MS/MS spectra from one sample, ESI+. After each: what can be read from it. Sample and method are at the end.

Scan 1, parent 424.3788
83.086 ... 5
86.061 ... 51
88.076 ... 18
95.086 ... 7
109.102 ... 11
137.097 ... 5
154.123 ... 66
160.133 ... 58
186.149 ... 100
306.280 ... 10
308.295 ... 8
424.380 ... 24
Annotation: C26H50NO3+; most likely C26H49NO3 as [M+H]+. No structure assigned. Likely class: Carboxylic acids and derivatives. (p = 0.71). Retention 619 s.
Assigned peaks: 83.086 C6H11+ | 86.061 C4H8NO+ | 88.076 C4H10NO+ | 95.086 C7H11+ | 109.102 C8H13+ | 137.097 C9H13O+ | 154.123 C9H16NO+ | 160.133 C8H18NO2+ | 186.149 C10H20NO2+ | 306.280 C20H36NO+ | 308.295 C20H38NO+ | 424.380 C26H50NO3+ (precursor)

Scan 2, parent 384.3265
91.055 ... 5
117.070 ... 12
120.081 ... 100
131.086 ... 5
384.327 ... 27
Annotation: Composition C26H42NO+; not identified further. (p = 0.99). Retention 608 s.
Assigned peaks: 91.055 C7H7+ | 117.070 C9H9+ | 120.081 C8H10N+ | 131.086 C10H11+ | 384.327 C26H42NO+ (precursor)

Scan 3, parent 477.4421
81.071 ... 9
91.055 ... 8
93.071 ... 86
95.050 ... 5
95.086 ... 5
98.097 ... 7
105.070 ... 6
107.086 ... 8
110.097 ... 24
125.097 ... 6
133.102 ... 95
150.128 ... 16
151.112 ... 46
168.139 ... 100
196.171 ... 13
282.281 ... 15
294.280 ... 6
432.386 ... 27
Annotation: Composition C30H57N2O2+; not identified further. (p = 0.96). Retention 606 s.
Assigned peaks: 81.071 C6H9+ | 91.055 C7H7+ | 93.071 C7H9+ | 95.050 C6H7O+ | 95.086 C7H11+ | 98.097 C6H12N+ | 105.070 C8H9+ | 107.086 C8H11+ | 110.097 C7H12N+ | 125.097 C8H13O+ | 133.102 C10H13+ | 150.128 C10H16N+ | 151.112 C10H15O+ | 168.139 C10H18NO+ | 196.171 C12H22NO+ | 282.281 C18H36NO+ | 294.280 C19H36NO+ | 432.386 C28H50NO2+ (C2H7N lost)

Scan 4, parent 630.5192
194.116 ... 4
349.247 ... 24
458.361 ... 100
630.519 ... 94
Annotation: Unknown. Retention 624 s.

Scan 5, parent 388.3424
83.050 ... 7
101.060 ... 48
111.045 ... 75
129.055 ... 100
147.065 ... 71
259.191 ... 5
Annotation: Composition C22H46NO4+; not identified further. Likely class: Fatty Acyls. (p = 1.00). Retention 623 s.
Assigned peaks: 83.050 C5H7O+ | 101.060 C5H9O2+ | 111.045 C6H7O2+ | 129.055 C6H9O3+ | 147.065 C6H11O4+ | 259.191 C14H27O4+

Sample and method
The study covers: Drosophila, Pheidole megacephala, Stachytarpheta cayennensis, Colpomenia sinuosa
Mass spectrometer: Q Exactive
Material: seawater dissolved organic matter
Extract: methanol (100%)
Method: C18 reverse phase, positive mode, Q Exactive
Latitude and longitude as deposited: 21.64 N, 158.07 W
Project: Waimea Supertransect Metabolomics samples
